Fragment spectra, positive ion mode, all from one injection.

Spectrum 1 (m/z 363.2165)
81.0706 10 C6H9+
93.0705 7 C7H9+
95.0496 10 C6H7O+
95.0861 10 C7H11+
105.0704 6 C8H9+
107.0859 7 C8H11+
109.0652 10 C7H9O+
109.1019 8 C8H13+
119.0857 11 C9H11+
121.1012 8
129.0548 13 C6H9O3+
133.1013 7
135.0805 7 C9H11O+
145.1013 8
147.1172 5 C11H15+
157.1009 6 C12H13+
159.0805 6 C11H11O+
159.1167 11 C12H15+
171.1163 7
173.0965 7 C12H13O+
175.1122 6 C12H15O+
183.1172 7 C14H15+
187.1122 6 C13H15O+
189.1280 6 C13H17O+
199.1117 7 C14H15O+
201.1265 7
229.1221 6 C15H17O2+
243.1381 6 C16H19O2+
271.1698 7 C18H23O2+ loss of C3H8O3
285.1486 6 C18H21O3+ loss of C3H10O2
299.2017 6 C20H27O2+ loss of CH2O2 + H2O
313.1801 6 C20H25O3+ loss of CH6O2
327.1958 7 C21H27O3+ loss of 2 H2O
331.1909 12 C20H27O4+ loss of CH4O
345.2065 10 C21H29O4+ loss of H2O
363.2158 100 C21H31O5+ precursor
-> The ion is C21H31O5+. tR 9.5 min.

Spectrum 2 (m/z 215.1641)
79.0548 4 C6H7+
81.0705 92 C6H9+
83.0861 6 C6H11+
85.0654 12 C5H9O+
91.0548 9 C7H7+
93.0704 24 C7H9+
95.0860 70 C7H11+
97.1016 16 C7H13+
99.0808 6 C6H11O+
105.0703 14 C8H9+
107.0859 10 C8H11+
109.1015 10 C8H13+
111.0807 10 C7H11O+
119.0857 13 C9H11+ loss of C3H12O3
121.1014 9
123.1170 14 C9H15+ loss of C3H8O3
127.1118 3
137.1325 100 C10H17+ loss of C2H6O3
147.1169 83 C11H15+ loss of CH8O3
155.1430 14 C10H19O+ loss of C2H4O2
165.1274 27 C11H17O+ loss of CH6O2
183.1380 21 C11H19O2+ loss of CH4O
201.1485 69 C11H21O3+ loss of CH2
-> Likely formula C12H22O3 ([M+H]+, ion C12H23O3+). tR 9.5 min.

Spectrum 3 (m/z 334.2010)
81.0705 3
95.0861 3
105.0340 24 C7H5O+
105.0704 7 C8H9+
107.0861 5 C8H11+
109.1015 5 C8H13+
115.0393 7 C5H7O3+
119.0861 4
133.1015 4
143.0340 7 C6H7O4+
149.0964 3
157.1007 4 C12H13+
171.1167 4
175.1491 5 C13H19+
225.1640 5 C17H21+
227.1796 3
243.1750 6 C17H23O+ loss of C2H5NO3
253.1598 4
271.1692 17 C18H23O2+ loss of CH5NO2
281.1533 4
299.1646 16 C19H23O3+ loss of H2O + NH3
316.1976 5
317.1416 4
317.1748 100 C19H25O4+ loss of NH3
334.2046 15 C19H28NO4+ precursor
-> Likely formula C19H24O4 ([M+NH4]+, ion C19H28NO4+). tR 9.5 min.

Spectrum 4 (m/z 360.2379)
81.0706 3
95.0860 4 C7H11+
99.0809 15 C6H11O+
109.1016 4
115.0393 16 C5H7O3+
149.0962 5 C10H13O+
167.0707 3
167.1067 8 C10H15O2+
191.1067 6 C12H15O2+
195.1017 14 C11H15O3+
199.1329 12 C11H19O3+
205.1586 8
223.0971 14
223.1325 20
227.1275 6 C12H19O4+
247.1688 4
255.1227 36
261.1487 11 C16H21O3+ loss of C2H13NO3
279.1956 100 C17H27O3+ loss of CH7NO3
289.2160 4
293.1756 6 C17H25O4+ loss of CH9NO2
307.2263 5
325.2018 33 C18H29O5+ loss of H2O + NH3
-> Likely formula C18H30O6 ([M+NH4]+, ion C18H34NO6+). tR 9.5 min.

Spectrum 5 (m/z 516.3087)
86.0970 22 C5H12N+
104.1074 86 C5H14NO+
125.0001 10 C2H6O4P+
184.0734 100 C5H15NO4P+
498.2983 7 C26H45NO6P+ loss of H2O
516.3092 14 C26H47NO7P+ precursor
-> lysophosphatidylcholine; LPC 18:4; C26H46NO7P; [M+H]+. The chain is known only by its carbons and double bonds. tR 9.5 min.

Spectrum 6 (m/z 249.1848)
79.0549 10 C6H7+
81.0705 19 C6H9+
91.0549 10 C7H7+
93.0704 16 C7H9+
95.0860 26 C7H11+
97.0653 10 C6H9O+
105.0703 15 C8H9+
107.0859 20 C8H11+
109.0651 11 C7H9O+
109.1016 18 C8H13+
119.0858 16 C9H11+
121.1014 24
123.0807 22 C8H11O+
123.1171 8 C9H15+
133.1013 18
135.1169 14 C10H15+
137.0961 25 C9H13O+
143.0857 8
145.1014 8
147.1168 16 C11H15+
149.0959 9 C10H13O+
149.1324 10 C11H17+
151.1117 17 C10H15O+ loss of C6H10O
161.0964 8 C11H13O+ loss of C5H12O
161.1326 11 C12H17+ loss of C4H8O2
165.1274 13 C11H17O+ loss of C5H8O
171.1170 14 C13H15+ loss of C3H10O2
175.1121 11 C12H15O+ loss of C4H10O
189.1276 12 C13H17O+ loss of C3H8O
203.1794 24 C15H23+ loss of CH2O2
213.1637 10 C16H21+ loss of 2 H2O
217.1221 15
221.1900 46 C15H25O+ loss of CO
231.1376 8
231.1740 14
249.1848 100 C16H25O2+ precursor
-> The ion is C16H25O2+. tR 9.5 min.

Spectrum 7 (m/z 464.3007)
81.0705 42 C6H9+
83.0498 24 C5H7O+
93.0704 37 C7H9+
95.0860 40 C7H11+
105.0702 22 C8H9+
106.0502 39 C3H8NO3+
107.0860 54 C8H11+
109.1016 100 C8H13+
119.0855 33 C9H11+
121.1013 67
123.1167 28 C9H15+
131.0855 22 C10H11+
133.1012 48
135.0807 26 C9H11O+
135.1169 73 C10H15+
145.1012 48
147.1170 44 C11H15+
149.0960 29 C10H13O+
149.1324 21 C11H17+
151.1118 67 C10H15O+
157.1012 28 C12H13+
159.1168 48 C12H15+
161.0962 21 C11H13O+
161.1323 28 C12H17+
163.1116 25 C11H15O+
171.1168 47 C13H15+
173.1326 41 C13H17+
175.1119 26 C12H15O+
177.1278 24 C12H17O+
185.1323 50 C14H17+
187.1481 20 C14H19+
214.1441 22 C11H20NO3+
241.1954 36 C18H25+
428.2802 76 C26H38NO4+ loss of 2 H2O
429.2230 30
446.2917 49 C26H40NO5+ loss of H2O
-> The ion is C26H42NO6+. tR 9.5 min.

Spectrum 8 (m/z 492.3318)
79.0548 3
81.0705 4 C6H9+
86.0970 16
91.0538 4 C7H7+
93.0704 4 C7H9+
95.0860 4 C7H11+
100.1125 9 C6H14N+
104.1074 74
107.0857 3
109.1018 3
119.0860 3 C9H11+
125.0000 7
133.1015 3
144.1021 5 C7H14NO2+
184.0734 86
236.1494 10 C10H22NO5+
344.9761 3
457.2638 3
474.1099 7
474.2973 9
492.3327 100 C28H46NO6+ precursor
-> Level 3: LDGTS 18:5 | C28H45NO6 | [M+H]+. tR 9.5 min.

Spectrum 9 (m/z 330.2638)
79.0549 7 C6H7+
81.0705 46 C6H9+
83.0861 14 C6H11+
91.0547 9 C7H7+
93.0704 14 C7H9+
95.0860 71 C7H11+
97.0654 6 C6H9O+
97.1017 10 C7H13+
105.0703 6 C8H9+
107.0859 16 C8H11+
109.1015 37 C8H13+
119.0858 7 C9H11+
121.1014 32
123.1170 15 C9H15+
133.1013 8
135.1169 100 C10H15+
137.1325 16 C10H17+
139.1119 6 C9H15O+
145.1012 5
147.1168 11 C11H15+
149.1325 57 C11H17+
151.1485 5 C11H19+
153.1274 15 C10H17O+
161.1326 6 C12H17+
175.1480 7 C13H19+
199.1330 7 C11H19O3+
201.1483 20 C11H21O3+
217.1432 24 C11H21O4+
231.2106 40 C17H27+ loss of CH9NO4
235.2057 23 C16H27O+ loss of C2H9NO3
241.1951 5 C18H25+ loss of H11NO4
249.2213 61 C17H29O+ loss of CH7NO3
259.2057 13 C18H27O+ loss of H9NO3
277.2162 38 C18H29O2+ loss of 2 H2O + NH3
294.2146 7
295.2266 28
-> Likely formula C18H32O4 ([M+NH4]+, ion C18H36NO4+). tR 9.5 min.

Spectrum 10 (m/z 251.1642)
79.0548 3
81.0705 7 C6H9+
91.0548 3
93.0704 5 C7H9+
95.0496 3
95.0860 8 C7H11+
97.0652 5 C6H9O+
105.0703 4
107.0858 6 C8H11+
109.1016 5 C8H13+
119.0857 6 C9H11+
121.1013 8
131.0857 11 C10H11+
133.1012 6
135.1169 5 C10H15+
145.1012 13
147.1171 4 C11H15+
149.0234 7
159.1171 5 C12H15+ loss of C3H8O3
173.1326 48 C13H17+ loss of C2H6O3
175.1485 4
177.0910 3
191.1065 4
191.1430 11 C13H19O+ loss of C2H4O2
219.1380 100 C14H19O2+ loss of CH4O
251.1642 8 C15H23O3+ precursor
-> Likely formula C15H22O3 ([M+H]+, ion C15H23O3+). tR 9.6 min.

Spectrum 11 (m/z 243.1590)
81.0705 43 C6H9+
83.0861 20 C6H11+
91.0548 15 C7H7+
93.0703 18 C7H9+
95.0497 24 C6H7O+
95.0861 62 C7H11+
97.1018 16 C7H13+
105.0703 23 C8H9+
107.0860 16 C8H11+
109.1016 32 C8H13+
119.0859 36 C9H11+
121.1014 19
123.0807 21 C8H11O+
123.1171 15 C9H15+
133.1013 32
135.1170 23 C10H15+
137.1325 24 C10H17+
143.0858 11 C11H11+
147.1168 19 C11H15+ loss of C2H8O4
157.1013 11 C12H13+ loss of CH10O4
161.1326 100 C12H17+ loss of CH6O4
169.1008 12
171.1167 29 C13H15+ loss of H8O4
173.0363 54
179.1430 54 C12H19O+ loss of CH2O2 + H2O
179.1785 11
183.1170 13
189.1274 36 C13H17O+ loss of 3 H2O
189.1638 22
197.1328 15
197.1900 11
207.1384 19 C13H19O2+ loss of 2 H2O
225.1277 15
225.1488 22 C13H21O3+ loss of H2O
225.1848 14
243.1592 87 C13H23O4+ precursor
-> The ion is C13H23O4+. tR 9.6 min.

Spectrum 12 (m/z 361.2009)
81.0706 24 C6H9+
93.0705 19 C7H9+
95.0496 13 C6H7O+
95.0859 23 C7H11+
97.0650 11 C6H9O+
105.0701 17 C8H9+
107.0860 18 C8H11+
109.0652 13 C7H9O+
109.1015 18 C8H13+
119.0858 20 C9H11+
121.0648 11 C8H9O+
121.1016 16
123.0807 16 C8H11O+
131.0856 16 C10H11+
133.1013 18
135.0804 14 C9H11O+
137.0962 16 C9H13O+
145.1014 15
147.1171 12 C11H15+
149.0961 12 C10H13O+
151.0755 13 C9H11O2+
157.1007 13 C12H13+
159.1167 22 C12H15+
161.0959 14 C11H13O+
171.1170 18 C13H15+
173.1324 12 C13H17+
189.1277 13 C13H17O+
213.1269 12
269.1543 13 C18H21O2+ loss of C3H8O3
283.1693 16 C19H23O2+ loss of C2H6O3
297.1852 14 C20H25O2+ loss of CH2O2 + H2O
301.1798 16 C19H25O3+ loss of C2H4O2
315.1957 11 C20H27O3+ loss of CH2O2
329.1751 14 C20H25O4+ loss of CH4O
343.1908 22 C21H27O4+ loss of H2O
361.2002 100 C21H29O5+ precursor
-> The ion is C21H29O5+. tR 9.6 min.
Possible structures (probability): Cortisone, CC12CCC(=O)C=C1CCC1C2C(=O)CC2(C)C1CCC2(O)C(=O)CO as [M+H]+: 0.14; COC1CC(C)C2CC3OC(=O)CC4C(C)C(=O)C(O)C(C2(C)C1=O)C34C as [M+H-H2O]+: 0.06; something else: 0.80

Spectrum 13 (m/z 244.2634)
79.0549 5
81.0705 38 C6H9+
82.0738 28
83.0861 42 C6H11+
84.0895 25
93.0704 7
94.0737 5
95.0861 62 C7H11+
96.0894 55
97.1017 33 C7H13+
98.1050 23
107.0860 8
108.0893 11
109.1015 40 C8H13+
110.1049 49
111.0805 5
111.1172 5 C8H15+
115.1119 4 C7H15O+
120.0890 4
122.1049 6
123.1170 14 C9H15+
124.1203 26
133.1012 5
134.1047 12
138.1367 5
148.1203 10
150.1360 9
162.1359 10
180.1831 25
190.1309 18
190.1672 36
198.1936 9
208.1777 8
226.1899 8
226.2530 100 C15H32N+ loss of H2O
244.2636 14 C15H34NO+ precursor
-> The ion is C15H34NO+. This ion alone may not settle the call. tR 9.6 min.

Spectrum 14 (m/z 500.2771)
79.0549 26 C6H7+
81.0705 23 C6H9+
85.0654 3
91.0548 31 C7H7+
93.0704 28 C7H9+
95.0496 5 C6H7O+
95.0860 22 C7H11+
97.0653 8 C6H9O+
105.0703 18 C8H9+
107.0859 16 C8H11+
109.1015 8 C8H13+
117.0701 17 C9H9+
119.0858 20 C9H11+
121.1014 11
123.0807 3
129.0548 14 C6H9O3+
129.0697 8 C10H9+
131.0857 24 C10H11+
133.1013 13
135.1169 6 C10H15+
143.0856 7 C11H11+
145.1012 13
147.1168 7 C11H15+
157.1012 6 C12H13+
159.1169 11 C12H15+
161.1325 5 C12H17+
169.1014 4
171.1169 4 C13H15+
173.1326 6 C13H17+
183.1171 3
185.1326 6 C14H17+
197.1328 4
201.1638 10 C15H21+
267.2106 4
328.2640 4
359.2580 100
-> lysophosphatidylethanolamine; LPE 20:5; C25H42NO7P; [M+H]+. tR 9.7 min.

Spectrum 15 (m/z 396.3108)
81.0706 9 C6H9+
83.0497 4 C5H7O+
93.0705 5 C7H9+
95.0861 9 C7H11+
105.0704 4 C8H9+
107.0861 8 C8H11+
109.0653 4 C7H9O+
109.1017 7 C8H13+
119.0862 5 C9H11+
121.1014 6
123.0811 5 C8H11O+
123.1173 4 C9H15+
131.0859 4 C10H11+
133.1015 6
135.0808 5 C9H11O+
135.1174 5 C10H15+
145.1017 5
147.1173 4 C11H15+
149.0963 4 C10H13O+
159.1177 5 C12H15+
173.0968 4 C12H13O+
173.1331 4 C13H17+
283.1698 4
287.1649 5
301.1806 4
315.1961 4
318.2789 23
319.1917 5
329.1759 6
336.2885 6
347.1869 10
360.2899 15 C23H38NO2+ loss of 2 H2O
361.2037 8
378.3011 62 C23H40NO3+ loss of H2O
379.2119 4
396.3121 100 C23H42NO4+ precursor
-> The ion is C23H42NO4+. tR 9.7 min.

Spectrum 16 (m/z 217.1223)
81.0704 7 C6H9+
83.0861 6 C6H11+
91.0546 7 C7H7+
93.0702 6 C7H9+
97.0290 17 C5H5O2+
99.0447 8 C5H7O2+
99.0809 18 C6H11O+
101.0238 6
105.0702 13 C8H9+
107.0858 10 C8H11+
111.1174 11
117.0911 8 C6H13O2+
119.0856 9 C9H11+ loss of C5H6O2
121.1013 6
123.0443 8 C7H7O2+ loss of C7H10
125.0601 10 C7H9O2+ loss of C7H8
125.0965 9 C8H13O+ loss of C6H4O
129.0701 9 C10H9+ loss of C4H8O2
131.0859 8 C10H11+ loss of C4H6O2
133.1012 16
143.0855 15 C11H11+ loss of C3H6O2
145.1012 9
147.0804 7 C10H11O+ loss of C4H6O
147.1169 7 C11H15+ loss of C3H2O2
157.1010 14 C12H13+ loss of C2H4O2
159.1170 10 C12H15+ loss of C2H2O2
161.0959 12 C11H13O+ loss of C3H4O
171.1167 21 C13H15+ loss of CH2O2
174.0676 7 C11H10O2+•
174.0911 6
175.0756 9 C11H11O2+ loss of C3H6
175.1114 10 C12H15O+ loss of C2H2O
189.1277 10 C13H17O+ loss of CO
199.1118 16 C14H15O+ loss of H2O
199.1481 6
217.1223 100 C14H17O2+ precursor
-> The ion is C14H17O2+. tR 9.7 min.

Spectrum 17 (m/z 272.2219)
79.0549 4
81.0705 9 C6H9+
83.0861 4 C6H11+
93.0704 6 C7H9+
95.0860 12 C7H11+
97.0653 7 C6H9O+
105.0702 5 C8H9+
107.0859 7 C8H11+
109.1015 6 C8H13+
111.0808 5 C7H11O+
119.0858 9 C9H11+
121.1015 10
131.0857 6 C10H11+
133.1013 5
135.1169 9 C10H15+
137.0962 5 C9H13O+
145.1012 10
159.1169 5 C12H15+
161.1325 14 C12H17+
191.1792 3
201.1638 32 C15H21+ loss of H9NO3
219.1745 10 C15H23O+ loss of 2 H2O + NH3
237.1849 100 C15H25O2+ loss of H2O + NH3
255.1954 41 C15H27O3+ loss of NH3
-> Likely formula C15H26O3 ([M+NH4]+, ion C15H30NO3+). tR 9.7 min.

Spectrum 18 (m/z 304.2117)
81.0705 13 C6H9+
83.0498 4 C5H7O+
93.0704 3
95.0861 9 C7H11+
97.0652 3
107.0859 5 C8H11+
111.0444 17 C6H7O2+
121.1014 3
123.1171 6 C9H15+
135.1170 4
137.1328 4
145.1013 5
149.1326 6 C11H17+
159.1168 7 C12H15+
167.1067 5 C10H15O2+
167.1431 26 C11H19O+
177.1277 9 C12H17O+
187.1115 5 C13H15O+
195.1381 17 C12H19O2+
205.1224 15 C13H17O2+ loss of C2H13NO3
223.1329 31 C13H19O3+ loss of C2H11NO2
237.1849 4
241.1434 100 C13H21O4+ loss of C2H9NO
255.1592 32 C14H23O4+ loss of CH7NO
268.2995 3
269.1538 5
-> Likely formula C15H26O5 ([M+NH4]+, ion C15H30NO5+). tR 9.7 min.

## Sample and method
Source given for the study: environmental samples
Instrument: Q Exactive
Study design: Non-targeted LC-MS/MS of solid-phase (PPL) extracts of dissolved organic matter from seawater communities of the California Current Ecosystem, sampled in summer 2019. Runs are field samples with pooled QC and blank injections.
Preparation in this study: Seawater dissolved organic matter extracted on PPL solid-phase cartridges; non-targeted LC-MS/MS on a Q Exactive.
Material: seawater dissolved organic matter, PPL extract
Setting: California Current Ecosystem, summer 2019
Extract: PPL solid-phase extraction
Study: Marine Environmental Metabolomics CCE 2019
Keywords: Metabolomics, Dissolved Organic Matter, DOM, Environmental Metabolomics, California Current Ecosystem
